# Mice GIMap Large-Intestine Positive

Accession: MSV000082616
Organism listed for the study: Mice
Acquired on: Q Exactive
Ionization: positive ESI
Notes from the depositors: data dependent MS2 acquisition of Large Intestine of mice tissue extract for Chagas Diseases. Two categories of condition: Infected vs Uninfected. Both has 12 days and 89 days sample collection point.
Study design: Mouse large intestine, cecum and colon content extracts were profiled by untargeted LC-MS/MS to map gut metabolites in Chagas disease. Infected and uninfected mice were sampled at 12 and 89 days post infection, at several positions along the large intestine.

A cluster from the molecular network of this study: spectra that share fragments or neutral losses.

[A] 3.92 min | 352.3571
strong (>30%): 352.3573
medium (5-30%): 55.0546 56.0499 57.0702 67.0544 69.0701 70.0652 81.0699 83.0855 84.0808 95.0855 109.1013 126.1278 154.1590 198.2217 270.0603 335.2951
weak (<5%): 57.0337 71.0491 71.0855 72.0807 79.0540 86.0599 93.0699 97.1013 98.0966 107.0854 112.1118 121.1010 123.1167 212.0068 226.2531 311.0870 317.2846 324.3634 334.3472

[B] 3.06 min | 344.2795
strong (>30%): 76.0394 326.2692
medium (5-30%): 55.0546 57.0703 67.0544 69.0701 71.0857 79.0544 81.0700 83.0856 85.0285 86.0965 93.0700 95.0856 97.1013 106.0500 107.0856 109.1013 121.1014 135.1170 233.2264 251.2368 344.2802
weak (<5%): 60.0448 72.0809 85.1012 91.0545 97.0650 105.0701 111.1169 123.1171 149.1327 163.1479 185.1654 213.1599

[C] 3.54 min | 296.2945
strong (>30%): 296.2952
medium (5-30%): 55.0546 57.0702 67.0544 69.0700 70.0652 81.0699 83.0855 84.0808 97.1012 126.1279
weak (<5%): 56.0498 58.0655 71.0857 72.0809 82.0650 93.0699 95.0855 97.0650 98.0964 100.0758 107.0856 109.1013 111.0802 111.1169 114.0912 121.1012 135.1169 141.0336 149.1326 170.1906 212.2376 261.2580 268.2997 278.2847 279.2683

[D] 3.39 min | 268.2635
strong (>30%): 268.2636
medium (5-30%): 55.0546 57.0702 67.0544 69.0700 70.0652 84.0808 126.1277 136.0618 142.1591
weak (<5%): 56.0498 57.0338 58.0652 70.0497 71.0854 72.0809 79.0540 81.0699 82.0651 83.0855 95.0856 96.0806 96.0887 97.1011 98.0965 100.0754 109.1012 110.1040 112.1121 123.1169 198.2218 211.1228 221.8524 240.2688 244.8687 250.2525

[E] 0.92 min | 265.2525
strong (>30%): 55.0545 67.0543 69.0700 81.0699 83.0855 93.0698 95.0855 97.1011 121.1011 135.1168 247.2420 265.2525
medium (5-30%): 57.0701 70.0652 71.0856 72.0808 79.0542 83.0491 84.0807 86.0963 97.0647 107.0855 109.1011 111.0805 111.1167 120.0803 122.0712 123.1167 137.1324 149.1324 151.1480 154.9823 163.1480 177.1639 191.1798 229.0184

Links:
C - E: 31.0420 (+CH5N)
B - E: 79.0270 (+CH5NO3)
A - E: 87.1046 (+C5H13N)
C - D: 28.0310 (+C2H4)

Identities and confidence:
E: The precursor loses H2O (water) to 247.2420. Lipid FA 18:1 (C18H34O2, [M+H-H2O]+), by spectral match. Belongs to fatty acid.
C: Main product ions: 84.0808 C5H10N+, 83.0855 C6H11+, 70.0652 C4H8N+, 69.0700 C5H9+, 57.0702 C4H9+, 55.0546 C4H7+. C19H38NO+; most likely C19H37NO as [M+H]+. No structure assigned. Confidence 0.78.
B: Ion formula C19H38NO4+; adduct and structure open. Class: Carboxylic acids and derivatives.
A: Tentative composition C23H46NO+.
D: Ion formula C17H34NO+; adduct and structure open.
